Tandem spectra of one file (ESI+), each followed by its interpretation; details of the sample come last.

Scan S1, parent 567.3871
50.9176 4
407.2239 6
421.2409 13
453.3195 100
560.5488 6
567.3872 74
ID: No annotation. Observed at 7.2 min.

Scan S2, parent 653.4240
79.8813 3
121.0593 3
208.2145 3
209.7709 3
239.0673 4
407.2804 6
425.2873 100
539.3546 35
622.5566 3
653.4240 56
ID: No confident match or formula. Observed at 7.2 min.

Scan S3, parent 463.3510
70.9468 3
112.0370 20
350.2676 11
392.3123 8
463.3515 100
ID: Ion C25H48N2NaO4+, likely [M+Na]+ of C25H48N2O4; structure open. Confidence 0.95. Observed at 7.9 min.
Chance of each structure for C25H48N2O4 [M+Na]+: CCCCCCCCCCCCCCCC(=O)NC(C(=O)NC(C)C(=O)O)C(C)CC (in silico), p=7%; CCCCCCCCCCCCCCCC(=O)NC(CC(C)C)C(=O)NC(C)C(=O)O (in silico), p=6%; not listed, p=87%
Assigned peaks: 112.0370 C3H7NNaO2+; 350.2676 C19H37NNaO3+; 463.3515 C25H48N2NaO4+ precursor

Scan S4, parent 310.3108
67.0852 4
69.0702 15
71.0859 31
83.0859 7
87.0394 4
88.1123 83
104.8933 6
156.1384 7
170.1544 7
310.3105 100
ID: Ion formula C20H40NO+; adduct and structure open. Confidence 1.00. Observed at 8.1 min.
Chance of each structure for C20H39NO [M+H]+: amylamine-C15:1, CCCCC=CCCCCCCCCC(=O)NCCCCC, p=30%; not listed, p=70%
Assigned peaks: 69.0702 C5H9+; 71.0859 C5H11+; 83.0859 C6H11+; 88.1123 C5H14N+; 156.1384 C9H18NO+; 170.1544 C10H20NO+; 310.3105 C20H40NO+ precursor

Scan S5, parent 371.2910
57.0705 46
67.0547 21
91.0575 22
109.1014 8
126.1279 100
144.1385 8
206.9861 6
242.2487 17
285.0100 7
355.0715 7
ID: Ion C20H39N2O4+, likely [M+H]+ of C20H38N2O4; structure open. Confidence 0.73. Observed at 8.3 min.
Assigned peaks: 57.0705 C4H9+; 67.0547 C5H7+; 109.1014 C8H13+; 126.1279 C8H16N+; 144.1385 C8H18NO+; 242.2487 C15H32NO+

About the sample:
Source given for the study: environmental samples
MS platform: Q Exactive
Preparation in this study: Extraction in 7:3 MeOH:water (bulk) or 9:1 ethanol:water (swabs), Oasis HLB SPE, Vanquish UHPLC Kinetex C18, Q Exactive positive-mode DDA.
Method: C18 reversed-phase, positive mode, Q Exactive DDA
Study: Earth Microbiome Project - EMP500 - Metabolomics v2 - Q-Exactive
